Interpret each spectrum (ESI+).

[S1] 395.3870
strong (>30%): 151.1484 [C11H19+] 137.1326 [C10H17+] 123.1169 [C9H15+] 111.1168 [C8H15+] 109.1011 [C8H13+] 97.1011 [C7H13+] 95.0854 [C7H11+]
medium (5-30%): 233.2267 207.2113 [C15H27+] 205.1954 [C15H25+] 193.1954 [C14H25+] 191.1796 [C14H23+] 179.1796 [C13H23+] 177.1641 [C13H21+] 165.1639 [C12H21+] 163.1483 [C12H19+] 149.1327 [C11H17+] 139.1483 [C10H19+] 135.1170 [C10H15+] 127.1118 [C8H15O+] 125.1326 [C9H17+] 121.1011 [C9H13+]
Result: Likely formula C26H50O2 ([M+H]+, ion C26H51O2+). Estimated probability 0.81. Eluted at 29.4 min.

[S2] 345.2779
strong (>30%): 345.2793 [C23H37O2+ (precursor)]
medium (5-30%): 201.1278 [C14H17O+]
weak (<5%): 289.0992 219.1382 [C14H19O2+] 173.0964 [C12H13O+] 149.0600 [C9H9O2+]
Result: Composition C23H37O2+; not identified further. Estimated probability 0.97. Eluted at 29.7 min.

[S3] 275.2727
strong (>30%): 275.2734 [C20H35+ (precursor)]
medium (5-30%): 177.1638 [C13H21+] 163.1483 [C12H19+] 149.1326 [C11H17+] 135.1169 [C10H15+] 121.1012 [C9H13+]
weak (<5%): 257.2264 233.2266 [C17H29+] 219.2108 [C16H27+] 205.1953 [C15H25+] 193.1952 [C14H25+] 191.1795 [C14H23+] 179.1792 [C13H23+] 151.1483 [C11H19+] 137.1326 [C10H17+] 128.9535 123.1169 [C9H15+] 109.1011 [C8H13+] 107.0854 [C8H11+] 97.1010 [C7H13+] 95.0854 [C7H11+] 93.0696 [C7H9+]
Result: Composition C20H35+; not identified further. Class: Unsaturated hydrocarbons. Estimated probability 1.00. Eluted at 30.3 min.

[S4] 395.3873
strong (>30%): 151.1483 [C11H19+] 137.1326 [C10H17+] 123.1168 [C9H15+] 111.1167 [C8H15+] 109.1011 [C8H13+] 97.1010 [C7H13+] 95.0853 [C7H11+]
medium (5-30%): 339.2293 233.2267 193.1953 [C14H25+] 191.1796 [C14H23+] 179.1793 [C13H23+] 177.1638 [C13H21+] 165.1638 [C12H21+] 163.1484 [C12H19+] 149.1326 [C11H17+] 139.1480 [C10H19+] 135.1172 [C10H15+] 127.1118 [C8H15O+] 125.1326 [C9H17+] 121.1012 [C9H13+]
weak (<5%): 283.1687
Result: Likely formula C26H50O2 ([M+H]+, ion C26H51O2+). Estimated probability 0.80. Eluted at 30.5 min.

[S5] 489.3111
strong (>30%): 377.1879 [C21H30O4P+]
medium (5-30%): 433.2506 [C25H38O4P+] 321.1252 [C17H22O4P+] 222.9768
Result: Likely formula C29H45O4P ([M+H]+, ion C29H46O4P+). Estimated probability 0.92. Eluted at 31.3 min.
Possible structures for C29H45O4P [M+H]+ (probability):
bis(2,4-ditert-butylphenyl) methyl phosphate, COP(=O)(Oc1ccc(C(C)(C)C)cc1C(C)(C)C)Oc1ccc(C(C)(C)C)cc1C(C)(C)C, p=37%
other, p=63%

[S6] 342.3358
strong (>30%): 342.3368 [C21H44NO2+ (precursor)] 324.3262 [C21H42NO+] 314.3419 [C20H44NO+]
Result: Likely formula C21H43NO2 ([M+H]+, ion C21H44NO2+). Estimated probability 0.89. Eluted at 31.8 min.

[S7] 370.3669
strong (>30%): 352.3577 [C23H46NO+]
medium (5-30%): 195.0363 109.1012 [C8H13+] 97.1010 [C7H13+] 95.0853 [C7H11+]
Result: Likely formula C23H47NO2 ([M+H]+, ion C23H48NO2+). Estimated probability 0.94. Eluted at 34.2 min.

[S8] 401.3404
strong (>30%): 401.3410 [C27H45O2+ (precursor)] 383.3312 [C27H43O+]
medium (5-30%): 365.3206 [C27H41+] 355.3359 [C26H43+] 329.2841 [C23H37O+] 325.2896 [C24H37+] 271.2057 [C19H27O+] 257.1901 [C18H25O+] 253.1948 243.1745 [C17H23O+] 229.1588 [C16H21O+] 217.1587 [C15H21O+] 203.1430 [C14H19O+] 189.1275 [C13H17O+] 175.1121 [C12H15O+] 147.1170 [C11H15+] 109.1011 [C8H13+] 95.0853 [C7H11+]
weak (<5%): 215.1443 177.1274 [C12H17O+] 145.1016 [C11H13+] 97.1009 [C7H13+]
Result: Composition C27H45O2+; not identified further. Estimated probability 1.00. Eluted at 34.6 min.

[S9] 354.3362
strong (>30%): 284.3315 [C19H42N+]
medium (5-30%): 354.3403 [C22H44NO2+ (precursor)] 103.0753 [C5H11O2+]
Result: Likely formula C22H43NO2 ([M+H]+, ion C22H44NO2+). Estimated probability 0.73. Eluted at 39.5 min.

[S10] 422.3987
strong (>30%): 359.3674 [C26H47+] 149.1326 [C11H17+] 135.1170 [C10H15+] 121.1012 [C9H13+] 109.1011 [C8H13+] 107.0854 [C8H11+] 95.0854 [C7H11+]
medium (5-30%): 422.4019 [C27H52NO2+ (precursor)] 405.3732 [C27H49O2+] 387.3611 [C27H47O+] 377.3787 [C26H49O+] 369.3517 [C27H45+] 163.1484 [C12H19+] 159.1168 [C12H15+] 149.0961 [C10H13O+] 145.1015 [C11H13+] 137.1324 [C10H17+] 125.0960 [C8H13O+] 123.1168 [C9H15+] 111.1169 [C8H15+] 97.1010 [C7H13+] 93.0697 [C7H9+]
Result: Tentative composition C27H52NO2+. Estimated probability 0.89. Eluted at 41.2 min.

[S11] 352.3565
strong (>30%): 352.3578 [C23H46NO+ (precursor)]
medium (5-30%): 335.3311 [C23H43O+] 317.3205 [C23H41+] 149.1327 [C11H17+] 135.1170 [C10H15+] 128.1070 [C7H14NO+] 111.1167 [C8H15+] 109.1012 [C8H13+] 97.1010 [C7H13+] 95.0854 [C7H11+]
weak (<5%): 184.1696 [C11H22NO+] 177.1639 [C13H21+] 170.1537 [C10H20NO+] 163.1483 [C12H19+] 156.1382 [C9H18NO+] 142.1230 [C8H16NO+] 125.0962 [C8H13O+] 123.1167 [C9H15+] 121.1012 [C9H13+] 114.0913 [C6H12NO+] 111.0805 [C7H11O+] 100.0756 [C5H10NO+]
Result: Likely formula C23H45NO ([M+H]+, ion C23H46NO+). Estimated probability 0.97. Eluted at 42.0 min.

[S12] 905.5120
strong (>30%): 283.0190 [C6H13NaO9P+]
medium (5-30%): 645.4856 623.5034
weak (<5%): 265.0085 [C6H11NaO8P+]
Result: Lipid PI 38:6 (C47H79O13P, [M+Na]+); chains and positions are not fixed. Estimated probability 0.98. Eluted at 43.1 min.

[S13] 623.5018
strong (>30%): 623.5043 [C41H67O4+ (precursor)] 131.0855 [C10H11+] 117.0698 [C9H9+] 109.1011 [C8H13+] 105.0697 [C8H9+] 95.0853 [C7H11+] 93.0695 [C7H9+] 91.0540 [C7H7+]
medium (5-30%): 511.2600 455.2009 313.2726 [C19H37O3+] 239.2372 [C16H31O+] 159.1170 [C12H15+] 157.1017 [C12H13+] 145.1012 [C11H13+] 143.0855 [C11H11+] 133.1015 [C10H13+] 123.1168 [C9H15+] 121.1011 [C9H13+] 119.0857 [C9H11+] 107.0854 [C8H11+] 97.1010 [C7H13+]
Result: Likely formula C41H68O5 ([M+H-H2O]+, ion C41H67O4+). Estimated probability 0.95. Eluted at 43.9 min.

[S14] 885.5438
strong (>30%): 625.5186 369.2790 [C25H37O2+] 313.2746 [C19H37O3+]
medium (5-30%): 881.6298 793.5057 [C44H74O10P+] 745.9755 731.5422 452.8684 387.2865 343.2652 339.2896 [C21H39O3+] 295.2423 [C22H31+] 287.2361 [C20H31O+] 284.0259 283.0194 269.2286 201.1644 [C15H21+] 185.1330 [C14H17+] 184.0726 146.9816 112.0765 95.0853 [C7H11+]
Result: Likely formula C47H81O13P ([M+H]+, ion C47H82O13P+). Class: Glycerophospholipids. Estimated probability 0.94. Eluted at 45.2 min.

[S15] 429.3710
strong (>30%): 429.3720 [C29H49O2+ (precursor)] 353.3974 311.2947 [C20H39O2+] 166.0945 165.0911 [C10H13O2+]
medium (5-30%): 415.3514 411.4391 402.3441 357.3924 354.4006 352.3951 219.1386 [C14H19O2+] 206.1255 205.1227 [C13H17O2+] 191.1068 [C12H15O2+] 177.0912 [C11H13O2+] 163.1116 [C11H15O+] 150.0996 149.0964 [C10H13O+] 102.0913
weak (<5%): 233.1532 [C15H21O2+] 175.1124 [C12H15O+]
Result: Composition C29H49O2+; not identified further. Estimated probability 0.92. Eluted at 46.6 min.
Possible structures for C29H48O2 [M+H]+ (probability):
CC(C)=CCCC(C)CCCC(C)CCCC1(C)CCc2c(C)c(O)c(C)c(C)c2O1, p=30%
Cc1c(C)c2c(c(C)c1O)CCC(C)(CCCC(C)CCCC(C)CCC1CC1C)O2, p=3%
other, p=67%

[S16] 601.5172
strong (>30%): 601.5200 [C39H69O4+ (precursor)] 95.0854 [C7H11+]
medium (5-30%): 289.2532 [C20H33O+] 239.2372 [C16H31O+] 163.1484 [C12H19+] 161.1328 [C12H17+] 149.1328 [C11H17+] 137.1327 [C10H17+] 135.1170 [C10H15+] 133.1013 [C10H13+] 123.1169 [C9H15+] 121.1013 [C9H13+] 119.0856 [C9H11+] 109.1011 [C8H13+] 107.0855 [C8H11+] 105.0699 [C8H9+] 97.1011 [C7H13+] 93.0697 [C7H9+] 91.0539 [C7H7+]
weak (<5%): 147.1170 [C11H15+] 145.1015 [C11H13+] 131.0856 [C10H11+]
Result: Likely formula C39H70O5 ([M+H-H2O]+, ion C39H69O4+). Estimated probability 0.96. Eluted at 46.7 min.

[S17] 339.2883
strong (>30%): 339.2896 [C21H39O3+ (precursor)]
medium (5-30%): 265.2528 [C18H33O+] 149.1326 [C11H17+] 135.1169 [C10H15+] 121.1012 [C9H13+] 109.1011 [C8H13+] 97.1010 [C7H13+] 95.0854 [C7H11+]
weak (<5%): 247.2422 [C18H31+] 191.1794 [C14H23+] 165.1639 [C12H21+] 163.1482 [C12H19+] 153.1276 [C10H17O+] 151.1485 [C11H19+] 139.1119 [C9H15O+] 137.1326 [C10H17+] 125.0960 [C8H13O+] 123.1168 [C9H15+] 111.1167 [C8H15+] 111.0803 [C7H11O+] 107.0854 [C8H11+] 93.0696 [C7H9+]
Result: Composition C21H39O3+; not identified further. May be an in-source fragment. Estimated probability 1.00. Eluted at 47.0 min.

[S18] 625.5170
strong (>30%): 625.5199 [C41H69O4+ (precursor)] 341.3049 [C21H41O3+] 339.2895 [C21H39O3+] 133.1013 [C10H13+] 131.0855 [C10H11+] 121.1012 [C9H13+] 119.0854 [C9H11+] 109.1011 [C8H13+] 105.0698 [C8H9+] 95.0853 [C7H11+] 91.0539 [C7H7+]
medium (5-30%): 203.1791 [C15H23+] 201.1638 [C15H21+] 159.1171 [C12H15+] 147.1168 [C11H15+] 145.1013 [C11H13+] 135.1169 [C10H15+] 123.1168 [C9H15+] 117.0699 [C9H9+] 107.0853 [C8H11+] 97.1009 [C7H13+] 93.0696 [C7H9+]
Result: Tentative composition C41H69O4+. Estimated probability 0.80. Eluted at 47.0 min.

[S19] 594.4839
strong (>30%): 594.4863 [C32H69NO6P+ (precursor)] 104.1069 [C5H14NO+]
medium (5-30%): 184.0735 [C5H15NO4P+]
weak (<5%): 125.0000 [C2H6O4P+]
Result: Composition C32H69NO6P+; not identified further. Estimated probability 1.00. Eluted at 48.7 min.

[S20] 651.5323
strong (>30%): 651.5352 [C43H71O4+ (precursor)] 131.0857 [C10H11+] 119.0856 [C9H11+] 109.1011 [C8H13+] 95.0854 [C7H11+] 91.0540 [C7H7+]
medium (5-30%): 341.3052 [C21H41O3+] 201.1640 [C15H21+] 173.1326 [C13H17+] 159.1171 [C12H15+] 147.1170 [C11H15+] 145.1014 [C11H13+] 143.0857 [C11H11+] 133.1014 [C10H13+] 129.0700 [C10H9+] 123.1169 [C9H15+] 121.1013 [C9H13+] 117.0699 [C9H9+] 107.0855 [C8H11+] 105.0698 [C8H9+] 97.1011 [C7H13+] 93.0697 [C7H9+]
Result: Composition C43H71O4+; not identified further. Estimated probability 0.97. Eluted at 49.2 min.

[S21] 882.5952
strong (>30%): 286.9905 184.0733 [C5H15NO4P+]
medium (5-30%): 287.9945 185.0769
weak (<5%): 305.0034 125.0000 [C2H6O4P+]
Result: Fragments are those of a phosphatidylcholine. Mass fits PC 44:10, C52H84NO8P, as [M+H]+. Eluted at 49.7 min.

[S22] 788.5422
strong (>30%): 603.5347 [C39H71O4+] 184.0734 [C5H15NO4P+]
medium (5-30%): 729.4760 728.4702 690.4606 [C40H67O7P+•] 146.9820
weak (<5%): 604.4804
Result: Likely formula C42H78NO10P ([M+H]+, ion C42H79NO10P+). Class: Glycerophospholipids. Estimated probability 0.98. Eluted at 52.0 min.

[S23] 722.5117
strong (>30%): 184.0735 [C5H15NO4P+]
medium (5-30%): 364.2615 [C18H39NO4P+] 359.2586 [C23H35O3+] 185.0771
weak (<5%): 186.0779
Result: Composition C41H73NO7P+; not identified further. Estimated probability 0.99. Eluted at 52.9 min.

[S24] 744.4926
strong (>30%): 701.4528 [C39H67NaO7P+] 603.4752 184.0736 164.0087 [C2H8NNaO4P+]
medium (5-30%): 744.4929 [C41H72NNaO7P+ (precursor)] 621.4868 581.4942 [C39H65O3+] 461.2074 [C23H35NaO6P+] 279.2686 [C19H35O+] 185.0773 146.9821 [C2H5NaO4P+] 145.9982 [C2H6NNaO3P+] 120.9663
weak (<5%): 386.2439 [C18H38NNaO4P+]
Result: Composition C41H72NNaO7P+; not identified further. Estimated probability 0.96. Eluted at 53.2 min.

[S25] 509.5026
strong (>30%): 299.3062 [C18H39N2O+] 282.2795 [C18H36NO+] 271.2750 [C16H35N2O+] 254.2482 [C16H32NO+]
medium (5-30%): 509.5054 [C32H65N2O2+ (precursor)] 281.2958 [C18H37N2+] 253.2645 [C16H33N2+]
Result: Likely formula C32H64N2O2 ([M+H]+, ion C32H65N2O2+). Estimated probability 0.92. Eluted at 54.1 min.
Possible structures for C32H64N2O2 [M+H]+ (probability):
N-[2-(tetradecanoylamino)ethyl]hexadecanamide, CCCCCCCCCCCCCCCC(=O)NCCNC(=O)CCCCCCCCCCCCC, p=50%
other, p=50%

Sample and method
Source: Homo sapiens
Mass spectrometer: LTQ Orbitrap Velos
Treatment: MERS-CoV delta4b mutant infection
Method: lipidomics, positive mode
Time: 12 hours
Material: Calu-3 2B4 cells
Dataset: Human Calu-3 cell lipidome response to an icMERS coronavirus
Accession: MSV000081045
